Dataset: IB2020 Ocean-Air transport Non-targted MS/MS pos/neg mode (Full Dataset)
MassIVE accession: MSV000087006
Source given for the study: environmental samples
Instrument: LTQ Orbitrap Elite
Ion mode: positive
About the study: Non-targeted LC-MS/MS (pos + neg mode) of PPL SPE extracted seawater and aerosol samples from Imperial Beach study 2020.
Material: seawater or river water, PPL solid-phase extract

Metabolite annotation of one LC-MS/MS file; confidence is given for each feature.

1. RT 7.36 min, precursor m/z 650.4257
mz:70.0283 ab:9 <C3H4NO+>
mz:111.0800 ab:3 <C7H11O+>
mz:119.0850 ab:2 <C9H11+>
mz:121.1005 ab:4 <C9H13+>
mz:155.1061 ab:7 <C9H15O2+>
mz:167.1060 ab:2 <C10H15O2+>
mz:175.1477 ab:6 <C13H19+>
mz:185.1168 ab:2 <C10H17O3+>
mz:193.1219 ab:2 <C12H17O2+>
mz:211.1320 ab:4 <C12H19O3+>
mz:211.1688 ab:3 <C13H23O2+>
mz:257.1371 ab:5 <C13H21O5+>
mz:280.1896 ab:6 <C16H26NO3+>
mz:298.1997 ab:2 <C16H28NO4+>
mz:523.2505 ab:5
mz:632.4130 ab:12 <C36H58NO8+ (loss of H2O)>
mz:633.4207 ab:4 <C36H59NO8+•>
mz:650.4238 ab:100 <C36H60NO9+ (precursor)>
ID: Ion formula probably C36H60NO9+. Estimated probability 0.61.

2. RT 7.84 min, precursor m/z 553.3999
mz:98.0964 ab:1 <C6H12N+>
mz:286.2157 ab:1 <C19H28NO+>
mz:302.2106 ab:1 <C19H28NO2+>
mz:304.2259 ab:1 <C19H30NO2+>
mz:453.3091 ab:1 <C28H41N2O3+>
mz:517.3760 ab:1 <C34H49N2O2+ (loss of 2 H2O)>
mz:535.3870 ab:12 <C34H51N2O3+ (loss of H2O)>
mz:536.3908 ab:3
mz:553.3979 ab:100 <C34H53N2O4+ (precursor)>
ID: Ion formula probably C34H53N2O4+. Estimated probability 0.50.
Candidates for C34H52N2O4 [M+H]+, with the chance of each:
  CCCCCCOc1ccc(C(CCCCCCCCC(=NO)c2ccc(OCCCCCC)cc2)=NO)cc1 10%
  none of these 90%

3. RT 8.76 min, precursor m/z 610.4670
mz:111.0804 ab:3 <C7H11O+>
mz:170.1170 ab:19 <C9H16NO2+>
mz:184.0725 ab:10 <C9H12O4+•>
mz:203.0418 ab:3
mz:280.2257 ab:4 <C17H30NO2+>
mz:295.2257 ab:5 <C18H31O3+>
mz:298.2360 ab:7 <C17H32NO3+>
mz:308.2215 ab:5 <C18H30NO3+>
mz:326.2314 ab:18 <C18H32NO4+>
mz:518.4144 ab:3
mz:574.4434 ab:19 <C35H60NO5+ (loss of 2 H2O)>
mz:592.4548 ab:59 <C35H62NO6+ (loss of H2O)>
mz:610.4655 ab:100 <C35H64NO7+ (precursor)>
ID: Ion formula C35H64NO7+; adduct and structure open. Estimated probability 0.96.

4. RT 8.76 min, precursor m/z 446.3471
mz:98.0959 ab:1 <C6H12N+>
mz:121.1012 ab:1 <C9H13+>
mz:144.1010 ab:1 <C7H14NO2+>
mz:178.1676 ab:1
mz:236.1483 ab:2 <C10H22NO5+>
mz:285.2424 ab:1
mz:410.2592 ab:4
mz:428.3199 ab:1
mz:446.3455 ab:100 <C24H48NO6+ (precursor)>
ID: LDGTS 14:0, C24H47NO6, [M+H]+; lyso-DGTS or lyso-DGTA betaine lipid by its class-specific fragments. The spectrum gives chain length, not branching or attachment site.

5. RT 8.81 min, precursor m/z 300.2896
mz:58.0649 ab:1 <C3H8N+>
mz:104.0699 ab:4 <C4H10NO2+>
mz:240.2688 ab:1
mz:300.2887 ab:100 <C18H38NO2+ (precursor)>
ID: Ion C18H38NO2+, likely [M+H]+ of C18H37NO2; structure open. Likely class: Carboxylic acids and derivatives. Estimated probability 0.90.
Candidates, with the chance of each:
  carboxymethyl-dimethyl-tetradecylazanium, CCCCCCCCCCCCCC[N+](C)(C)CC(=O)O as [M]+ 15%
  tetradecyl 2-(dimethylamino)acetate, CCCCCCCCCCCCCCOC(=O)CN(C)C as [M+H]+ 6%
  laurcetium, CCCCCCCCCCCC[N+](C)(C)CC(=O)OCC as [M]+ 5%
  none of these 74%

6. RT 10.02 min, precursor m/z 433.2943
mz:83.0486 ab:8 <C5H7O+>
mz:95.0850 ab:9 <C7H11+>
mz:97.0643 ab:5 <C6H9O+>
mz:107.0851 ab:5 <C8H11+>
mz:109.1007 ab:8 <C8H13+>
mz:119.0848 ab:5 <C9H11+>
mz:121.1003 ab:6 <C9H13+>
mz:125.0588 ab:11 <C7H9O2+>
mz:135.1160 ab:12 <C10H15+>
mz:143.0696 ab:100 <C7H11O3+>
mz:147.1156 ab:5 <C11H15+>
mz:159.1163 ab:7 <C12H15+>
mz:161.1324 ab:5 <C12H17+>
mz:173.1312 ab:5 <C13H17+>
mz:175.1471 ab:8 <C13H19+>
mz:199.1465 ab:5 <C15H19+>
mz:273.2198 ab:7 <C19H29O+>
mz:415.2653 ab:8
ID: Ion formula C26H41O5+; adduct and structure open. Estimated probability 1.00.

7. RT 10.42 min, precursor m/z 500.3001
mz:69.0693 ab:6 <C5H9+>
mz:91.0536 ab:100 <C7H7+>
mz:111.1161 ab:37 <C8H15+>
mz:127.1109 ab:6 <C8H15O+>
mz:149.0226 ab:5 <C8H5O3+>
mz:199.1683 ab:9 <C12H23O2+>
ID: Ion formula C29H42NO6+; adduct and structure open. Likely class: Benzene and substituted derivatives. Estimated probability 0.98.

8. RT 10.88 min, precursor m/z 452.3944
mz:57.0701 ab:7 <C4H9+>
mz:71.0851 ab:16 <C5H11+>
mz:85.1006 ab:13 <C6H13+>
mz:89.0592 ab:98
mz:97.1005 ab:6 <C7H13+>
mz:107.0699 ab:10 <C4H11O3+>
mz:125.0956 ab:8 <C8H13O+>
mz:133.0853 ab:100
mz:134.0889 ab:7
mz:151.0958 ab:12 <C6H15O4+>
mz:177.1115 ab:22
mz:195.1218 ab:10 <C8H19O5+>
mz:239.1482 ab:43 <C10H23O6+>
mz:261.1266 ab:6
mz:263.1421 ab:24
mz:264.1455 ab:11
mz:327.0780 ab:7
mz:407.3342 ab:12 <C22H47O6+ (loss of C2H7N)>
ID: Ion C24H54NO6+, likely [M+NH4]+ of C24H50O6; structure open. Likely class: Organooxygen compounds. Estimated probability 0.90.
Candidates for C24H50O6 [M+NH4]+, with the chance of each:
  CCCCCCCCCCCCCCOCCOCCOCCOCCOCCO 30%
  CCCCCCCCCCCCC(C)OCCOCCOCCOCCOCCO (in silico) 6%
  CCCCCCCCCCCC(CC)OCCOCCOCCOCCOCCO (in silico) 3%
  none of these 61%
